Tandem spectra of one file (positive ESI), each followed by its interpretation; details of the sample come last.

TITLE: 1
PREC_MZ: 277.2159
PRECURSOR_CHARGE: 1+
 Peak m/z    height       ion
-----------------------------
  277.216       999 C18H29O2+ (precursor)
  259.206       201 C18H27O+ (loss of H2O)
  149.133       248 C11H17+ (loss of C7H12O2)
  135.117       271 C10H15+ (loss of C8H14O2)
  121.101       281 C9H13+ (loss of C9H16O2)
  107.086       364 C8H11+ (loss of C10H18O2)
   95.085       256 C7H11+ (loss of C11H18O2)
   93.070       467 C7H9+ (loss of C11H20O2)
   81.070       313 C6H9+ (loss of C12H20O2)
   79.054       205 C6H7+ (loss of C12H22O2)
Annotation: The ion is C18H29O2+. Retention 5.2 min.

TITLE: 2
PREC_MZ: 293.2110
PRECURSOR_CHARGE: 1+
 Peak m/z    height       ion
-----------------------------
  293.211       999 C18H29O3+ (precursor)
  275.201       496 C18H27O2+ (loss of H2O)
  177.127       271 C12H17O+ (loss of C6H12O2)
  163.112       415 C11H15O+ (loss of C7H14O2)
  151.112       433 C10H15O+ (loss of C8H14O2)
   99.080       238 C6H11O+ (loss of C12H18O2)
   95.086       322 C7H11+ (loss of C11H18O3)
   95.049       260 C6H7O+ (loss of C12H22O2)
   93.070       282   C7H9+
   81.070       343   C6H9+
Annotation: The ion is C18H29O3+. Retention 4.5 min.

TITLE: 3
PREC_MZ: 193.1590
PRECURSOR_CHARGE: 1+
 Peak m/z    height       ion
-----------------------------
  193.159       999 C13H21O+ (precursor)
  175.148       403 C13H19+ (loss of H2O)
  137.096       226 C9H13O+ (loss of C4H8)
  135.117       452 C10H15+ (loss of C3H6O)
  133.101       306 C10H13+ (loss of C3H8O)
  123.080       207 C8H11O+ (loss of C5H10)
  119.086       289 C9H11+ (loss of C4H10O)
  109.101       421 C8H13+ (loss of C5H8O)
  107.086       296 C8H11+ (loss of C5H10O)
   95.086       259 C7H11+ (loss of C6H10O)
Annotation: The ion is C13H21O+. Retention 3.4 min.
Ranked candidates for C13H20O [M+H]+: Ionone, CC(=O)C=CC1C(C)=CCCC1(C)C: 19%; 4-[(E)-but-2-enyl]-3,5,5-trimethylcyclohex-2-en-1-one, CC=CCC1C(C)=CC(=O)CC1(C)C (in silico): 3%; other: 78%

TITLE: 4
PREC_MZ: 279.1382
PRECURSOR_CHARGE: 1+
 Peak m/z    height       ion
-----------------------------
  279.138       999 C19H19O2+ (precursor)
  261.128       204 C19H17O+ (loss of H2O)
  251.107       176 C17H15O2+ (loss of C2H4)
  237.091       281 C16H13O2+ (loss of C3H6)
  233.096        54 C17H13O+ (loss of C2H6O)
  225.091        94 C15H13O2+ (loss of C4H6)
  223.076       349 C15H11O2+ (loss of C4H8)
  211.075       133 C14H11O2+ (loss of C5H8)
  199.075        73 C13H11O2+ (loss of C6H8)
  197.060        71 C13H9O2+ (loss of C6H10)
Annotation: The ion is C19H19O2+. Retention 3.1 min.

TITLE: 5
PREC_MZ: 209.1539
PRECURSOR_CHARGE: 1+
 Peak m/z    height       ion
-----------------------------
  209.153       672 C13H21O2+ (precursor)
  177.055       501
  151.112       999 C10H15O+ (loss of C3H6O)
  149.060       873
  133.101       571 C10H13+ (loss of C3H8O2)
  123.080       543 C8H11O+ (loss of C5H10O)
  121.065       652 C8H9O+ (loss of C5H12O)
   99.044       564 C5H7O2+ (loss of C8H14)
   93.070       478 C7H9+ (loss of C6H12O2)
   71.050       503 C4H7O+ (loss of C9H14O)
Annotation: C13H21O2+; most likely C13H20O2 as [M+H]+. No structure assigned. Retention 3.2 min.

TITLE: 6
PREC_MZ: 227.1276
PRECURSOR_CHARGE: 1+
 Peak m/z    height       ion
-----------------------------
  227.128       999 C12H19O4+ (precursor)
  189.112       253 C9H17O4+ (loss of C3H2)
  171.102        72 C9H15O3+ (loss of C3H4O)
  125.096       481 C8H13O+ (loss of C4H6O3)
  109.101        91 C8H13+ (loss of C4H6O4)
  107.086       133 C8H11+ (loss of C4H8O4)
   97.101       380 C7H13+ (loss of C5H6O4)
   83.086       102 C6H11+ (loss of C6H8O4)
   67.055       123 C5H7+ (loss of C7H12O4)
   55.055        95 C4H7+ (loss of C8H12O4)
Annotation: The ion is C12H19O4+. Retention 4.6 min.

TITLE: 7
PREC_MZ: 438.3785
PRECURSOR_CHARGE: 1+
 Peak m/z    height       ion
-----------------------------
  421.353       251 C23H49O6+ (loss of NH3)
  239.149       341 C10H23O6+ (loss of C13H29N)
  177.112       127
  151.097        54 C6H15O4+
  133.086       621
   99.117        58  C7H15+
   89.060       999
   85.101       322  C6H13+
   71.086       471  C5H11+
   57.070       434   C4H9+
Annotation: C23H52NO6+; most likely C23H48O6 as [M+NH4]+. No structure assigned. Likely class: Organooxygen compounds. Retention 5.9 min.
Ranked candidates for C23H48O6 [M+NH4]+: 2-[2-[2-[2-(2-tridecoxyethoxy)ethoxy]ethoxy]ethoxy]ethanol, CCCCCCCCCCCCCOCCOCCOCCOCCOCCO: 30%; other: 70%

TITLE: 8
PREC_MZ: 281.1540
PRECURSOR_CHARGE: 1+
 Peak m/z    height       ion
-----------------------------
  281.152       114 C19H21O2+ (precursor)
  187.112       403 C13H15O+ (loss of C6H6O)
  173.096        40
  161.096        89 C11H13O+ (loss of C8H8O)
  159.081        21
  147.080       446 C10H11O+ (loss of C9H10O)
  145.065        47 C10H9O+ (loss of C9H12O)
  133.065       797 C9H9O+ (loss of C10H12O)
  121.065        91 C8H9O+ (loss of C11H12O)
  107.049       999 C7H7O+ (loss of C12H14O)
Annotation: The ion is C19H21O2+. Retention 3.3 min.

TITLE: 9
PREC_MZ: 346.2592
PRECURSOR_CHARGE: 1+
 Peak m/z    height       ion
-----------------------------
  346.259       166 C18H36NO5+ (precursor)
  214.144        55 C11H20NO3+ (loss of C7H16O2)
  211.133       123
  196.133       103
  173.117       102 C9H17O3+ (loss of C9H19NO2)
  160.133       103 C8H18NO2+ (loss of C10H18O3)
  142.123       134
  130.123       168
   99.081        73 C6H11O+
   60.045       999
Annotation: Tentative composition C18H36NO5+. Another ion of the same compound would help confirm this. Retention 3.3 min.

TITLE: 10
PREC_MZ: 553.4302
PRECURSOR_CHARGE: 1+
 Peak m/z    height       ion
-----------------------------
  177.112       122 C8H17O4+
  133.086       517 C6H13O3+
   99.117        57  C7H15+
   89.060       999 C4H9O2+
   87.044        50 C4H7O2+
   85.101       326  C6H13+
   73.065        53  C4H9O+
   71.086       432  C5H11+
   69.070        51   C5H9+
   57.070       428   C4H9+
Annotation: The ion is C29H61O9+. Retention 5.8 min.

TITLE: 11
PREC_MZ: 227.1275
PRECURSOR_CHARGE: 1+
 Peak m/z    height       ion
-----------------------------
  227.128       999 C12H19O4+ (precursor)
  189.112       271 C9H17O4+ (loss of C3H2)
  125.096       505 C8H13O+ (loss of C4H6O3)
  109.101       119 C8H13+ (loss of C4H6O4)
  107.086       145 C8H11+ (loss of C4H8O4)
   97.101       361 C7H13+ (loss of C5H6O4)
   83.086        92 C6H11+ (loss of C6H8O4)
   79.054        75 C6H7+ (loss of C6H12O4)
   67.055       154 C5H7+ (loss of C7H12O4)
   55.055       113 C4H7+ (loss of C8H12O4)
Annotation: The ion is C12H19O4+. Retention 5.0 min.

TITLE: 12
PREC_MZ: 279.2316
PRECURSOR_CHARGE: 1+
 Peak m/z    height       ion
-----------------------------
  279.232       638 C18H31O2+ (precursor)
  169.122       416 C10H17O2+ (loss of C8H14)
  135.117       128 C10H15+ (loss of C8H16O2)
  127.112       145 C8H15O+ (loss of C10H16O)
  123.117       400 C9H15+ (loss of C9H16O2)
  109.101       875 C8H13+ (loss of C10H18O2)
   95.086       861 C7H11+ (loss of C11H20O2)
   81.070       999 C6H9+ (loss of C12H22O2)
   67.055       843   C5H7+
   57.070       292   C4H9+
Annotation: The ion is C18H31O2+. Retention 5.6 min.

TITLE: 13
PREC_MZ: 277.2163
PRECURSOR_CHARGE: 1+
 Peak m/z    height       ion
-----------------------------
  277.216       999 C18H29O2+ (precursor)
  149.133       268 C11H17+ (loss of C7H12O2)
  135.117       290 C10H15+ (loss of C8H14O2)
  121.101       302 C9H13+ (loss of C9H16O2)
  109.101       533 C8H13+ (loss of C10H16O2)
  107.086       305 C8H11+ (loss of C10H18O2)
   95.086       264 C7H11+ (loss of C11H18O2)
   93.070       550 C7H9+ (loss of C11H20O2)
   81.070       314 C6H9+ (loss of C12H20O2)
   67.055       411   C5H7+
Annotation: The ion is C18H29O2+. Likely class: Fatty Acyls. Retention 4.5 min.

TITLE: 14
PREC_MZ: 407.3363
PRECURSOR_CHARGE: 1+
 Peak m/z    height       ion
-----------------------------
  239.149       147 C10H23O6+ (loss of C12H24)
  177.112        87
  133.086       532
   99.117        50  C7H15+
   97.101        48  C7H13+
   89.060       999
   85.101       350  C6H13+
   71.086       482  C5H11+
   69.070        48   C5H9+
   57.070       562   C4H9+
Annotation: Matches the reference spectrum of Laureth-5. Formula C22H46O6, ion [M+H]+, structure CCCCCCCCCCCCOCCOCCOCCOCCOCCO. The spectrum does not place double bonds or branches. Retention 5.6 min.

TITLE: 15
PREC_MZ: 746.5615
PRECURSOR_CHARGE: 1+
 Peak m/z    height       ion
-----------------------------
  177.112       149 C8H17O4+
  133.086       528 C6H13O3+
  117.091        72 C6H13O2+
   99.117        37
   89.060       999 C4H9O2+
   87.044       115 C4H7O2+
   85.101       201  C6H13+
   73.065        68  C4H9O+
   71.086       310  C5H11+
   57.070       292   C4H9+
Annotation: C37H80NO13+; most likely C37H76O13 as [M+NH4]+. No structure assigned. Retention 6.0 min.
Ranked candidates for C37H76O13 [M+NH4]+: CCCCCCCCCCCCCOCCOCCOCCOCCOCCOCCOCCOCCOCCOCCOCCOCCO: 30%; CC(C)CCCCCCCCCCOCCOCCOCCOCCOCCOCCOCCOCCOCCOCCOCCOCCO: 6%; other: 64%

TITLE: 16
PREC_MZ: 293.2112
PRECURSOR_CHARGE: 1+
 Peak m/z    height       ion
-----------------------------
  293.212       420 C18H29O3+ (precursor)
  275.201       309 C18H27O2+ (loss of H2O)
  151.112       163 C10H15O+ (loss of C8H14O2)
  149.096       193 C10H13O+ (loss of C8H16O2)
  149.060       999 C9H9O2+ (loss of C9H20O)
  123.080       162 C8H11O+ (loss of C10H18O2)
  119.086       158 C9H11+ (loss of C9H18O3)
  107.086       168 C8H11+ (loss of C10H18O3)
  105.034       357 C7H5O+ (loss of C11H24O2)
   95.086       165 C7H11+ (loss of C11H18O3)
Annotation: The ion is C18H29O3+. Retention 3.7 min.

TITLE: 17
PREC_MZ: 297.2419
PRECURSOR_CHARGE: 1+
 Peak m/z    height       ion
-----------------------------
  297.240       178 C18H33O3+ (precursor)
  251.237       176 C17H31O+ (loss of CH2O2)
  183.138       999 C11H19O2+ (loss of C7H14O)
  169.159       171 C11H21O+ (loss of C7H12O2)
  169.122       221 C10H17O2+ (loss of C8H16O)
  109.101       171 C8H13+ (loss of C10H20O3)
   95.086       255  C7H11+
   81.070       276   C6H9+
   67.055       153   C5H7+
   57.070       173   C4H9+
Annotation: The ion is C18H33O3+. Retention 5.7 min.

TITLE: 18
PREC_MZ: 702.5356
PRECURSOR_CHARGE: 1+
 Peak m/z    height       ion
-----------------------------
  177.112       171 C8H17O4+
  133.086       616 C6H13O3+
  117.091        84 C6H13O2+
   99.117        59  C7H15+
   89.060       999 C4H9O2+
   87.044        99 C4H7O2+
   85.101       288  C6H13+
   73.065        63  C4H9O+
   71.086       398  C5H11+
   57.070       407   C4H9+
Annotation: C35H76NO12+; most likely C35H72O12 as [M+NH4]+. No structure assigned. Likely class: Organooxygen compounds. Retention 5.7 min.
Ranked candidates for C35H72O12 [M+NH4]+: CCCCCCCCCCCCCOCCOCCOCCOCCOCCOCCOCCOCCOCCOCCOCCO: 30%; CC(C)CCCCCCCCCCOCCOCCOCCOCCOCCOCCOCCOCCOCCOCCOCCO: 8%; other: 62%

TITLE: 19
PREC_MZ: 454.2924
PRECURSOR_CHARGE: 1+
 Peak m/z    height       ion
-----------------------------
  313.274       999 C19H37O3+ (loss of C2H8NO4P)
  109.101        69  C8H13+
   97.101        43  C7H13+
   95.086       103  C7H11+
   85.101       100  C6H13+
   83.086        56  C6H11+
   81.070        68   C6H9+
   71.086       150  C5H11+
   57.070       171   C4H9+
   57.034        56  C3H5O+
Annotation: Lipid: LPE 16:0 (C21H44NO7P, [M+H]+). Retention 5.1 min.

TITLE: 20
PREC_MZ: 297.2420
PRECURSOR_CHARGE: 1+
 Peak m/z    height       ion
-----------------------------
  279.232       877 C18H31O2+ (loss of H2O)
  135.117       465 C10H15+ (loss of C8H18O3)
  121.101       579 C9H13+ (loss of C9H20O3)
  109.101       465 C8H13+ (loss of C10H20O3)
   95.086       868  C7H11+
   83.086       542  C6H11+
   81.070       999   C6H9+
   71.086       500  C5H11+
   67.055       608   C5H7+
   57.070       518   C4H9+
Annotation: The ion is C18H33O3+. Retention 5.1 min.

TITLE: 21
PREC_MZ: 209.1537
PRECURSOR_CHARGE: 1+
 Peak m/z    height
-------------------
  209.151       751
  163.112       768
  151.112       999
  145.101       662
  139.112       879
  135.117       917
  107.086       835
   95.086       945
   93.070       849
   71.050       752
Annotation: Unassigned. Retention 3.4 min.

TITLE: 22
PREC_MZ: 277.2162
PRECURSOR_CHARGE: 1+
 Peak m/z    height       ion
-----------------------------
  277.216       999 C18H29O2+ (precursor)
  149.132       168 C11H17+ (loss of C7H12O2)
  135.117       234 C10H15+ (loss of C8H14O2)
  121.101       208 C9H13+ (loss of C9H16O2)
  107.086       289 C8H11+ (loss of C10H18O2)
   95.086       207 C7H11+ (loss of C11H18O2)
   93.070       415 C7H9+ (loss of C11H20O2)
   81.070       259 C6H9+ (loss of C12H20O2)
   79.054       185 C6H7+ (loss of C12H22O2)
   67.055       188   C5H7+
Annotation: The ion is C18H29O2+. Retention 4.8 min.

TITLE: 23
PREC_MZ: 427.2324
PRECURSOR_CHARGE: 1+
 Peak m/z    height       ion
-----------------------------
  159.065       153 C7H11O4+
  149.060       999 C9H9O2+
  145.050        85 C6H9O4+
  137.096       144 C9H13O+
  125.096       142 C8H13O+
  105.034       189  C7H5O+
  101.023        85 C4H5O3+
   97.101       119  C7H13+
   95.086       129  C7H11+
   59.050       229  C3H7O+
Annotation: The ion is best explained as C22H35O8+. Retention 4.1 min.

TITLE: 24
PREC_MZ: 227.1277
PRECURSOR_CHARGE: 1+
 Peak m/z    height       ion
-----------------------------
  227.128       999 C12H19O4+ (precursor)
  189.112       278 C9H17O4+ (loss of C3H2)
  125.096       505 C8H13O+ (loss of C4H6O3)
  109.101       130 C8H13+ (loss of C4H6O4)
  107.086       162 C8H11+ (loss of C4H8O4)
   97.101       371 C7H13+ (loss of C5H6O4)
   83.086       103 C6H11+ (loss of C6H8O4)
   79.055        90 C6H7+ (loss of C6H12O4)
   67.055       138 C5H7+ (loss of C7H12O4)
   55.055       115 C4H7+ (loss of C8H12O4)
Annotation: The ion is C12H19O4+. Retention 4.3 min.

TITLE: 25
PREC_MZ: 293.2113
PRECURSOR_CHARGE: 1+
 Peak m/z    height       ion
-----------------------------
  293.212       999 C18H29O3+ (precursor)
  275.201       763 C18H27O2+ (loss of H2O)
  151.112       401 C10H15O+ (loss of C8H14O2)
  149.096       316 C10H13O+ (loss of C8H16O2)
  123.080       319 C8H11O+ (loss of C10H18O2)
  107.086       371 C8H11+ (loss of C10H18O3)
   95.086       398 C7H11+ (loss of C11H18O3)
   95.049       320 C6H7O+ (loss of C12H22O2)
   93.070       370   C7H9+
   81.070       340   C6H9+
Annotation: The ion is C18H29O3+. Retention 3.9 min.

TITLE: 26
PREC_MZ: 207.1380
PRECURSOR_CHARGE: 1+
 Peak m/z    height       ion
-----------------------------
  207.138       999 C13H19O2+ (precursor)
  189.127       941 C13H17O+ (loss of H2O)
  149.096       619 C10H13O+ (loss of C3H6O)
  147.117       314 C11H15+ (loss of C2H4O2)
  137.096       354 C9H13O+ (loss of C4H6O)
  135.081       329 C9H11O+ (loss of C4H8O)
  109.065       275 C7H9O+ (loss of C6H10O)
  107.086       434 C8H11+ (loss of C5H8O2)
   93.070       322 C7H9+ (loss of C6H10O2)
   71.049       500 C4H7O+ (loss of C9H12O)
Annotation: C13H19O2+; most likely C13H18O2 as [M+H]+. No structure assigned. Retention 4.0 min.

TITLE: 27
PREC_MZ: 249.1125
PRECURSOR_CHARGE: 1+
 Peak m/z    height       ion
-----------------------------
  249.112       999 C14H17O4+ (precursor)
  231.102        84 C14H15O3+ (loss of H2O)
  204.078       125 C12H12O3+•
  189.091       118 C12H13O2+ (loss of C2H4O2)
  187.075       215 C12H11O2+ (loss of C2H6O2)
  161.096        86 C11H13O+ (loss of C3H4O3)
  159.081       294 C11H11O+ (loss of C3H6O3)
  157.065        66 C11H9O+ (loss of C3H8O3)
  131.086       138 C10H11+ (loss of C4H6O4)
  129.070        92 C10H9+ (loss of C4H8O4)
Annotation: The ion is C14H17O4+. Retention 2.7 min.

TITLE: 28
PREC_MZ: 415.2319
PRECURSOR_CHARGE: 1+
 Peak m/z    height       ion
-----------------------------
  415.235       396 C21H35O8+ (precursor)
  227.128       324 C12H19O4+ (loss of C9H16O4)
  189.112       686 C9H17O4+
  171.102       111 C9H15O3+
  135.081        93 C9H11O+
  125.096       999 C8H13O+
  107.086       214  C8H11+
   97.101       862  C7H13+
   83.086       257  C6H11+
   55.055       182   C4H7+
Annotation: The ion is C21H35O8+. Retention 4.6 min.

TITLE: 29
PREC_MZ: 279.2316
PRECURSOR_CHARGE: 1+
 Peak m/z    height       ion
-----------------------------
  279.232       775 C18H31O2+ (precursor)
  141.127       343 C9H17O+ (loss of C9H14O)
  123.117       288 C9H15+ (loss of C9H16O2)
  121.101       350 C9H13+ (loss of C9H18O2)
  109.101       375 C8H13+ (loss of C10H18O2)
   95.086       831 C7H11+ (loss of C11H20O2)
   81.070       999 C6H9+ (loss of C12H22O2)
   71.086       402  C5H11+
   67.055       647   C5H7+
   57.070       543   C4H9+
Annotation: The ion is C18H31O2+. Likely class: Fatty Acyls. Retention 5.1 min.

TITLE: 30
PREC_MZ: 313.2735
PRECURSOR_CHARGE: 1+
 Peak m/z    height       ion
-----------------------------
  313.274       999 C19H37O3+ (precursor)
  109.101       172  C8H13+
   95.086       334  C7H11+
   85.101       289  C6H13+
   83.086       185  C6H11+
   81.070       253   C6H9+
   71.086       483  C5H11+
   69.070       132   C5H9+
   57.070       646   C4H9+
   57.034       207  C3H5O+
Annotation: The ion is C19H37O3+. Possibly formed in the source. Retention 5.2 min.

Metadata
Species: Homo sapiens
Mass spectrometer: Q Exactive
Time: day 4
Material: saliva swab
Clinical group: Staphylococcus aureus device infection
Method: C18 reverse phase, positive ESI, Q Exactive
Treatment: bacteriophage therapy with antibiotics
Extract: methanol-water (4:1)
Dataset: Bacteriophage
MassIVE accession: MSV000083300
